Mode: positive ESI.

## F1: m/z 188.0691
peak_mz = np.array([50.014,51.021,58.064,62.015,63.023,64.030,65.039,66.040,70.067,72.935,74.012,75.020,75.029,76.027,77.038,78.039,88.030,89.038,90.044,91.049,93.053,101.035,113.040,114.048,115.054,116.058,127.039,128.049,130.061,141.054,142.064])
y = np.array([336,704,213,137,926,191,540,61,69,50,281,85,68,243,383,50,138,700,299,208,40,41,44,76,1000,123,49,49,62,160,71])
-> Tentative composition C11H10NO2+. (p = 0.51). tR 75 s.
Peak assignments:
  142.064: C10H8N+ (CH2O2 lost)
  128.049: C9H6N+ (C2H4O2 lost)
  115.054: C9H7+ (C2H3NO2 lost)
  113.040: C9H5+ (C2H5NO2 lost)
  89.038: C7H5+ (C4H5NO2 lost)
  77.038: C6H5+
  65.039: C5H5+
  63.023: C5H3+
  51.021: C4H3+

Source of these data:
Species: Antarctic bacteria
MS platform: Agilent QTOF
Medium: CGA
Title: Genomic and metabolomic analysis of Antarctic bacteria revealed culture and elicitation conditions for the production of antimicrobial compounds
